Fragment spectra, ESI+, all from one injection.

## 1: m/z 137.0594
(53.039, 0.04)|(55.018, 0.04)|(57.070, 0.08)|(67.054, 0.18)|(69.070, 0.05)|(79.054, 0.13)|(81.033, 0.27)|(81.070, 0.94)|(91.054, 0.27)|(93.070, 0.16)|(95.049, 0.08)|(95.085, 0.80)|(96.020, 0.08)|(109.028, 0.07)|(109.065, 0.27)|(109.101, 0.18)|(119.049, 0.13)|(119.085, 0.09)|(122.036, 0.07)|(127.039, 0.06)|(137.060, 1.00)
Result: The ion is C8H9O2+. It comes off at 9.0 min.
Fragment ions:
53.039 = C4H5+ loss of C4H4O2
55.018 = C3H3O+ loss of C5H6O
67.054 = C5H7+ loss of C3H2O2
79.054 = C6H7+ loss of C2H2O2
81.033 = C5H5O+ loss of C3H4O
81.070 = C6H9+ loss of C2O2
91.054 = C7H7+ loss of CH2O2
93.070 = C7H9+ loss of CO2
95.049 = C6H7O+ loss of C2H2O
109.028 = C6H5O2+ loss of C2H4
109.065 = C7H9O+ loss of CO
119.049 = C8H7O+ loss of H2O
137.060 = precursor

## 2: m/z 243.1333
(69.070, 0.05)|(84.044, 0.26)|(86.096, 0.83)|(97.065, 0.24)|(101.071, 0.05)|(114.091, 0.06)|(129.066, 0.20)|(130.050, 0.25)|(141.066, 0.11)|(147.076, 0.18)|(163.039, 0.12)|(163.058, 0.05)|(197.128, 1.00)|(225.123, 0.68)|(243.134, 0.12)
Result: Likely formula C11H18N2O4 ([M+H]+, ion C11H19N2O4+). It comes off at 9.0 min.
Structure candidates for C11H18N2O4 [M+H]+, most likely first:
3-(5-butan-2-yl-3,6-dioxopiperazin-2-yl)propanoic acid, CCC(C)C1NC(=O)C(CCC(=O)O)NC1=O (5%)
PyroglutamylIsoleucine, CCC(C)C(NC(=O)C1CCC(=O)N1)C(=O)O (5%)
Pyroglutamylleucine, CC(C)CC(NC(=O)C1CCC(=O)N1)C(=O)O (5%)
something else (85%)
Fragment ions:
69.070 = C5H9+
84.044 = C4H6NO+
86.096 = C5H12N+
97.065 = C6H9O+
101.071 = C4H9N2O+
114.091 = C6H12NO+
129.066 = C5H9N2O2+
130.050 = C5H8NO3+
141.066 = C6H9N2O2+
147.076 = C5H11N2O3+ loss of C6H8O
197.128 = C10H17N2O2+ loss of CH2O2
225.123 = C11H17N2O3+ loss of H2O
243.134 = precursor

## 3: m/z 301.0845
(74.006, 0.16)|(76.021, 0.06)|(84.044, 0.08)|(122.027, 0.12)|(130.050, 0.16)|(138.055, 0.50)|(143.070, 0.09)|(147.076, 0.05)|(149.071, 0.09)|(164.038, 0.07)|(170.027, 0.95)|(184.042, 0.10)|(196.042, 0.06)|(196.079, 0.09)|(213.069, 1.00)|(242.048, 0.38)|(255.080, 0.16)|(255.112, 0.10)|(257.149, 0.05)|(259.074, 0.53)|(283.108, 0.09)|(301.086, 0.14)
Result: Likely formula C12H16N2O5S ([M+H]+, ion C12H17N2O5S+). It comes off at 8.9 min.
Fragment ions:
74.006 = C2H4NS+
76.021 = C2H6NS+
84.044 = C4H6NO+
122.027 = C3H8NO2S+
130.050 = C5H8NO3+
138.055 = C7H8NO2+
143.070 = C7H11O3+
147.076 = C5H11N2O3+
149.071 = C8H9N2O+
164.038 = C5H10NO3S+
170.027 = C7H8NO2S+
184.042 = C8H10NO2S+
196.042 = C9H10NO2S+
196.079 = C10H14NOS+
213.069 = C9H13N2O2S+ loss of C3H4O3
242.048 = C10H12NO4S+ loss of C2H5NO
255.080 = C11H15N2O3S+ loss of CH2O2
259.074 = C10H15N2O4S+ loss of C2H2O
301.086 = precursor

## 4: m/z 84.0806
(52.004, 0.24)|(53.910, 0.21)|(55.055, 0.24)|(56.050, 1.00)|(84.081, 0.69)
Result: The ion is C5H10N+. Possibly formed in the source. It comes off at 9.0 min.
Fragment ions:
55.055 = C4H7+ loss of CH3N
56.050 = C3H6N+ loss of C2H4
84.081 = precursor

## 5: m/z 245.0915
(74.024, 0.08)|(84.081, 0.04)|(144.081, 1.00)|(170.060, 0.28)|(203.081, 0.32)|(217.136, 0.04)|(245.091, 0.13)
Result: Tentative composition C13H13N2O3+. It comes off at 8.9 min.
Structure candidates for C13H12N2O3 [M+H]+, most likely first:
O=Cn1c2c(c3ccccc31)CC(C(=O)O)NC2 (15%)
2-[2-(1H-indol-3-yl)-4-oxoazetidin-1-yl]acetic acid, O=C(O)CN1C(=O)CC1c1c[nH]c2ccccc12 (6%)
something else (79%)
Fragment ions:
74.024 = C2H4NO2+
144.081 = C10H10N+
170.060 = C11H8NO+ loss of C2H5NO2
203.081 = C11H11N2O2+ loss of C2H2O
245.091 = precursor

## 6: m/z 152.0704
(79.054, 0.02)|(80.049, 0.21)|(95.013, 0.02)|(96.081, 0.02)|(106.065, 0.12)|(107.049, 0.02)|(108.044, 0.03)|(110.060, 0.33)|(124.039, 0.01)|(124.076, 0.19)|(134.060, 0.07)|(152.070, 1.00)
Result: The ion is C8H10NO2+. It comes off at 8.8 min.
Fragment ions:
79.054 = C6H7+ loss of C2H3NO2
80.049 = C5H6N+ loss of C3H4O2
95.013 = C5H3O2+ loss of C3H7N
96.081 = C6H10N+ loss of C2O2
106.065 = C7H8N+ loss of CH2O2
107.049 = C7H7O+ loss of CH3NO
108.044 = C6H6NO+ loss of C2H4O
110.060 = C6H8NO+ loss of C2H2O
124.039 = C6H6NO2+ loss of C2H4
124.076 = C7H10NO+ loss of CO
134.060 = C8H8NO+ loss of H2O
152.070 = precursor

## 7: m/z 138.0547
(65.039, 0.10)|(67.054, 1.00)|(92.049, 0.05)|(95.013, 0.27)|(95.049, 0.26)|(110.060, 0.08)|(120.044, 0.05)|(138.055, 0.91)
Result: The ion is C7H8NO2+. It comes off at 8.8 min.
Fragment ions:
65.039 = C5H5+ loss of C2H3NO2
67.054 = C5H7+ loss of C2HNO2
92.049 = C6H6N+ loss of CH2O2
95.013 = C5H3O2+ loss of C2H5N
95.049 = C6H7O+ loss of HNCO
110.060 = C6H8NO+ loss of CO
120.044 = C7H6NO+ loss of H2O
138.055 = precursor

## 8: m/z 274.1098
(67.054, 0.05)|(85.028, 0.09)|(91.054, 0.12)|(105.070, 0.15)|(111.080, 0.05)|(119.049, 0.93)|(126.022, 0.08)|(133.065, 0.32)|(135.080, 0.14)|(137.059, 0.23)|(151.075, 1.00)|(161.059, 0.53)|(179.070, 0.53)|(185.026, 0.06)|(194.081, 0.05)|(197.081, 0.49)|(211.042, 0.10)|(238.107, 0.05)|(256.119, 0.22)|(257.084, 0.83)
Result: Unknown. It comes off at 8.7 min.

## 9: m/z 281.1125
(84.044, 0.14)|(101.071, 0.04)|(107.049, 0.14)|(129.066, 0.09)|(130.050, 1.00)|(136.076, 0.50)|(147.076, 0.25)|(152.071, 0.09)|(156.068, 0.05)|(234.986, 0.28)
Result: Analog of Phenylacetylglutamine (N=C(O)CCC(N=C(O)Cc1ccccc1)C(=O)O); mass difference +15.9949, +O. Formula C13H16N2O5, [M+H]+. The link is tentative. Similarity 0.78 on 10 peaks. It comes off at 8.7 min.
Fragment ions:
84.044 = C4H6NO+
101.071 = C4H9N2O+
107.049 = C7H7O+
129.066 = C5H9N2O2+
130.050 = C5H8NO3+
136.076 = C8H10NO+
147.076 = C5H11N2O3+
152.071 = C8H10NO2+

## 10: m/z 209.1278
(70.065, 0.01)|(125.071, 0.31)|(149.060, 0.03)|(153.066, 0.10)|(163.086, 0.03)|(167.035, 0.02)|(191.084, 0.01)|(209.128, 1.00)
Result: The ion is C11H17N2O2+. It comes off at 8.6 min.
Fragment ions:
70.065 = C4H8N+
125.071 = C6H9N2O+ loss of C5H8O
149.060 = C9H9O2+ loss of C2H8N2
153.066 = C7H9N2O2+ loss of C4H8
163.086 = C9H11N2O+ loss of C2H6O
209.128 = precursor

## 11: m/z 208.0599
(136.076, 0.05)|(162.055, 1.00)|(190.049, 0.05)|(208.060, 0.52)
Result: Likely formula C10H9NO4 ([M+H]+, ion C10H10NO4+). It comes off at 8.8 min.
Fragment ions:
136.076 = C8H10NO+ loss of C2O3
162.055 = C9H8NO2+ loss of CH2O2
190.049 = C10H8NO3+ loss of H2O
208.060 = precursor

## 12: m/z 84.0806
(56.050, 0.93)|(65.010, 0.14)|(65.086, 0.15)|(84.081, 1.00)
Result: Likely formula C5H9N ([M+H]+, ion C5H10N+). It comes off at 8.8 min.
Structure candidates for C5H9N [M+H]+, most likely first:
Pentanenitrile, CCCCC#N (34%)
2-Methylbutyronitrile, CCC(C)C#N (6%)
something else (60%)
Fragment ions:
56.050 = C3H6N+ loss of C2H4
84.081 = precursor

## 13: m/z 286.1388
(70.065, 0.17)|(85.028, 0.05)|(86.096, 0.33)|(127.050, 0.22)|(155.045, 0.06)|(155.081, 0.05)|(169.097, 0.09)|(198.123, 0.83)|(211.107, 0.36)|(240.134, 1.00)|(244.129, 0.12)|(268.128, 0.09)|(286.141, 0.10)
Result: Likely formula C12H19N3O5 ([M+H]+, ion C12H20N3O5+). It comes off at 8.5 min.
Fragment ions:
70.065 = C4H8N+
85.028 = C4H5O2+
86.096 = C5H12N+
127.050 = C5H7N2O2+
155.045 = C6H7N2O3+
155.081 = C7H11N2O2+
169.097 = C8H13N2O2+
198.123 = C9H16N3O2+ loss of C3H4O3
211.107 = C10H15N2O3+ loss of C2H5NO2
240.134 = C11H18N3O3+ loss of CH2O2
244.129 = C10H18N3O4+ loss of C2H2O
268.128 = C12H18N3O4+ loss of H2O
286.141 = precursor

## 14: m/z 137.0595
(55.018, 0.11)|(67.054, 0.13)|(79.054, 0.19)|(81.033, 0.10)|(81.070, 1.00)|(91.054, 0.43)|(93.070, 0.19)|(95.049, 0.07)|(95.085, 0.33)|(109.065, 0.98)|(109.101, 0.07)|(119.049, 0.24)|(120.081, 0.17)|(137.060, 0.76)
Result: Best formula C8H8O2 as [M+H]+; not identified further. It comes off at 8.9 min.
Fragment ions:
55.018 = C3H3O+ loss of C5H6O
67.054 = C5H7+ loss of C3H2O2
79.054 = C6H7+ loss of C2H2O2
81.033 = C5H5O+ loss of C3H4O
81.070 = C6H9+ loss of C2O2
91.054 = C7H7+ loss of CH2O2
93.070 = C7H9+ loss of CO2
95.049 = C6H7O+ loss of C2H2O
109.065 = C7H9O+ loss of CO
119.049 = C8H7O+ loss of H2O
137.060 = precursor

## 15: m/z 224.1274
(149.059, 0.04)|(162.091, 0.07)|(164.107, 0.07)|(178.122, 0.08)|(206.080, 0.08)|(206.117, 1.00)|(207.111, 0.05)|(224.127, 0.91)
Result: The ion is C12H18NO3+. It comes off at 8.6 min.
Fragment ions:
149.059 = C9H9O2+ loss of C3H9NO
162.091 = C10H12NO+ loss of C2H6O2
164.107 = C10H14NO+ loss of C2H4O2
178.122 = C11H16NO+ loss of CH2O2
206.117 = C12H16NO2+ loss of H2O
224.127 = precursor

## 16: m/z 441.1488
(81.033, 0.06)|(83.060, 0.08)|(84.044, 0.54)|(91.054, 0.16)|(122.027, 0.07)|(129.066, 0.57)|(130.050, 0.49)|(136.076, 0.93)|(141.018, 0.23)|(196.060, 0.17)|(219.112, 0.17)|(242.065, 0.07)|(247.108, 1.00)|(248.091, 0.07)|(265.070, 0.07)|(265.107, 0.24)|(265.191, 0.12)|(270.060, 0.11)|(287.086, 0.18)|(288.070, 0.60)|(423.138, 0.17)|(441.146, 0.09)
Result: Likely formula C19H24N2O10 ([M+H]+, ion C19H25N2O10+). It comes off at 8.9 min.
Structure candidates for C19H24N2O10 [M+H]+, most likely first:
NC(=O)CCC(NC(=O)Cc1ccccc1)C(=O)OC1OC(C(=O)O)C(O)C(O)C1O (in silico) (13%)
something else (87%)
Fragment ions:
81.033 = C5H5O+
83.060 = C4H7N2+
84.044 = C4H6NO+
91.054 = C7H7+
129.066 = C5H9N2O2+
130.050 = C5H8NO3+
136.076 = C8H10NO+
141.018 = C6H5O4+
196.060 = C9H10NO4+
219.112 = C12H15N2O2+
242.065 = C10H12NO6+
247.108 = C13H15N2O3+
248.091 = C13H14NO4+
265.070 = C13H13O6+
265.107 = C14H17O5+
270.060 = C11H12NO7+
287.086 = C11H15N2O7+
288.070 = C11H14NO8+
423.138 = C19H23N2O9+ loss of H2O
441.146 = precursor

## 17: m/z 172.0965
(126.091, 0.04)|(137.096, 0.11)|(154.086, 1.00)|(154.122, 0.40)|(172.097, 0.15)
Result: Likely formula C8H13NO3 ([M+H]+, ion C8H14NO3+). It comes off at 8.7 min.
Structure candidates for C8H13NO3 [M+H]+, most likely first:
Crotanecine, OCC1=CCN2CC(O)C(O)C12 (16%)
O=C(O)C1CC2CC(O)CN2C1 (in silico) (4%)
4-oxo-4-pyrrolidin-1-ylbutanoic acid, O=C(O)CCC(=O)N1CCCC1 (3%)
something else (77%)
Fragment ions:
126.091 = C7H12NO+ loss of CH2O2
154.086 = C8H12NO2+ loss of H2O
172.097 = precursor

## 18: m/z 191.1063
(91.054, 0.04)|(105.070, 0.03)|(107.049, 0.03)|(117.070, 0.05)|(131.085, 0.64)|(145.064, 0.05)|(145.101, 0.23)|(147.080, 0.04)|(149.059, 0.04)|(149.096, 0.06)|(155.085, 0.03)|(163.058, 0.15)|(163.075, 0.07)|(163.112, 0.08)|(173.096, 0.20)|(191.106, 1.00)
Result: The ion is C12H15O2+. It comes off at 8.9 min.
Fragment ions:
91.054 = C7H7+
105.070 = C8H9+ loss of C4H6O2
107.049 = C7H7O+ loss of C5H8O
117.070 = C9H9+ loss of C3H6O2
131.085 = C10H11+ loss of C2H4O2
145.064 = C10H9O+ loss of C2H6O
145.101 = C11H13+ loss of CH2O2
147.080 = C10H11O+ loss of C2H4O
149.059 = C9H9O2+ loss of C3H6
149.096 = C10H13O+ loss of C2H2O
155.085 = C12H11+ loss of 2 H2O
163.075 = C10H11O2+ loss of C2H4
163.112 = C11H15O+ loss of CO
173.096 = C12H13O+ loss of H2O
191.106 = precursor

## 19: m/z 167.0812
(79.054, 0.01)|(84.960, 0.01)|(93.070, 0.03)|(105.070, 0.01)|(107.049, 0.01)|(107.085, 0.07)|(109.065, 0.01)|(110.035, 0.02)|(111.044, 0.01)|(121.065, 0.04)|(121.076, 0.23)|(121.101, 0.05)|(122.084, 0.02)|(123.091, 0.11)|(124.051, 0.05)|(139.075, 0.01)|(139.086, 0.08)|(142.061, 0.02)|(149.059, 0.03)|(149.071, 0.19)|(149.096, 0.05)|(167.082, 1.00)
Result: Likely formula C8H10N2O2 ([M+H]+, ion C8H11N2O2+). It comes off at 8.7 min.
Fragment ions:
79.054 = C6H7+ loss of C2H4N2O2
93.070 = C7H9+ loss of CH2N2O2
107.049 = C7H7O+ loss of CH4N2O
109.065 = C7H9O+ loss of CH2N2O
111.044 = C6H7O2+ loss of C2H4N2
121.076 = C7H9N2+ loss of CH2O2
123.091 = C7H11N2+ loss of CO2
139.086 = C7H11N2O+ loss of CO
149.071 = C8H9N2O+ loss of H2O
167.082 = precursor

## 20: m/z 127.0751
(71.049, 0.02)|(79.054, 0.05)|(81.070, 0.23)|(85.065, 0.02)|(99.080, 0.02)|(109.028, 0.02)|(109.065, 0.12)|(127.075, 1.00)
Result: The ion is C7H11O2+. It comes off at 8.6 min.
Fragment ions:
71.049 = C4H7O+ loss of C3H4O
79.054 = C6H7+ loss of CH4O2
81.070 = C6H9+ loss of CH2O2
85.065 = C5H9O+ loss of C2H2O
99.080 = C6H11O+ loss of CO
109.065 = C7H9O+ loss of H2O
127.075 = precursor

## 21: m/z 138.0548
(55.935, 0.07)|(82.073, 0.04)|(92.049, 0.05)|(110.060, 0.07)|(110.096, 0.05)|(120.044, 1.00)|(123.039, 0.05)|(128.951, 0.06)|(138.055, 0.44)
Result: The ion is C7H8NO2+. It comes off at 8.7 min.
Fragment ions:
92.049 = C6H6N+ loss of CH2O2
110.060 = C6H8NO+ loss of CO
120.044 = C7H6NO+ loss of H2O
138.055 = precursor

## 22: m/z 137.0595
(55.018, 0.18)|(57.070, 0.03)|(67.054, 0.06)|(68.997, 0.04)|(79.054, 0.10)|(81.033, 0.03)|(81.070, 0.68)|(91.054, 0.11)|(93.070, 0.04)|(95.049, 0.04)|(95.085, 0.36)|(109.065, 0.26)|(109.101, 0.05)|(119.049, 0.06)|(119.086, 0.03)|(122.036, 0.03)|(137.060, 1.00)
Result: The ion is C8H9O2+. It comes off at 8.6 min.
Fragment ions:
55.018 = C3H3O+ loss of C5H6O
67.054 = C5H7+ loss of C3H2O2
68.997 = C3HO2+ loss of C5H8
79.054 = C6H7+ loss of C2H2O2
81.033 = C5H5O+ loss of C3H4O
81.070 = C6H9+ loss of C2O2
91.054 = C7H7+ loss of CH2O2
93.070 = C7H9+ loss of CO2
95.049 = C6H7O+ loss of C2H2O
109.065 = C7H9O+ loss of CO
119.049 = C8H7O+ loss of H2O
137.060 = precursor

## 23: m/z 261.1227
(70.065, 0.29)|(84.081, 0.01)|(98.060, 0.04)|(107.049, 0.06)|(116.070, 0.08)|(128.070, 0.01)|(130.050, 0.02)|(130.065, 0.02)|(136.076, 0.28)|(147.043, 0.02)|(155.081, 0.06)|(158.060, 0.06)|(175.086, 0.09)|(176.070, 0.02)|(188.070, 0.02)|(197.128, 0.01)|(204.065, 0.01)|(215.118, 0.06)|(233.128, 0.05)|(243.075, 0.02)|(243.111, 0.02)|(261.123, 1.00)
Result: Formula C14H16N2O3, ion [M+H]+. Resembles cyclo(tyrosyl-prolyl) (O=C1C(Cc2ccc(O)cc2)N=C(O)C2CCCN12) but not peak for peak; possibly an isomer. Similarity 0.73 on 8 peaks. It comes off at 8.8 min.
Fragment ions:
70.065 = C4H8N+
98.060 = C5H8NO+
107.049 = C7H7O+
136.076 = C8H10NO+
147.043 = C9H7O2+
155.081 = C7H11N2O2+
233.128 = C13H17N2O2+ loss of CO
261.123 = precursor

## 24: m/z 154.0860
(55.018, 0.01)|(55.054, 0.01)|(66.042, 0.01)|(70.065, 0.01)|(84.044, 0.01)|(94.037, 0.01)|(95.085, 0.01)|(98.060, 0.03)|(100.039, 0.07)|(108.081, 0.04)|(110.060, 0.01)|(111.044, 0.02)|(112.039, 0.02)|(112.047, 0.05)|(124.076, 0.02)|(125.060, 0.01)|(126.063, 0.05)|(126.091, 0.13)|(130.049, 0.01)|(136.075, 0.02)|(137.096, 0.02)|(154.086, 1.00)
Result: The ion is C8H12NO2+. It comes off at 8.7 min.
Fragment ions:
55.018 = C3H3O+ loss of C5H9NO
55.054 = C4H7+ loss of C4H5NO2
70.065 = C4H8N+ loss of C4H4O2
84.044 = C4H6NO+ loss of C4H6O
95.085 = C7H11+ loss of CHNO2
98.060 = C5H8NO+ loss of C3H4O
100.039 = C4H6NO2+ loss of C4H6
108.081 = C7H10N+ loss of CH2O2
110.060 = C6H8NO+ loss of C2H4O
111.044 = C6H7O2+ loss of C2H5N
112.039 = C5H6NO2+ loss of C3H6
124.076 = C7H10NO+ loss of CH2O
125.060 = C7H9O2+ loss of CH3N
126.091 = C7H12NO+ loss of CO
136.075 = C8H10NO+ loss of H2O
154.086 = precursor

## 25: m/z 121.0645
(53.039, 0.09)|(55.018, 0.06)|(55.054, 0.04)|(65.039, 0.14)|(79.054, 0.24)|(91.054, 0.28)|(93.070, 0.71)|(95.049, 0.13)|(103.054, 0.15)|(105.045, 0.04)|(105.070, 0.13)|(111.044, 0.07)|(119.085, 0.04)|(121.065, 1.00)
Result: The ion is C8H9O+. It comes off at 9.0 min.
Fragment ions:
53.039 = C4H5+ loss of C4H4O
55.018 = C3H3O+ loss of C5H6
55.054 = C4H7+ loss of C4H2O
65.039 = C5H5+ loss of C3H4O
79.054 = C6H7+ loss of C2H2O
91.054 = C7H7+ loss of CH2O
93.070 = C7H9+ loss of CO
95.049 = C6H7O+ loss of C2H2
103.054 = C8H7+ loss of H2O
121.065 = precursor

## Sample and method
Sample origin: Homo sapiens
Material: urine
Treatment: smokers
Method: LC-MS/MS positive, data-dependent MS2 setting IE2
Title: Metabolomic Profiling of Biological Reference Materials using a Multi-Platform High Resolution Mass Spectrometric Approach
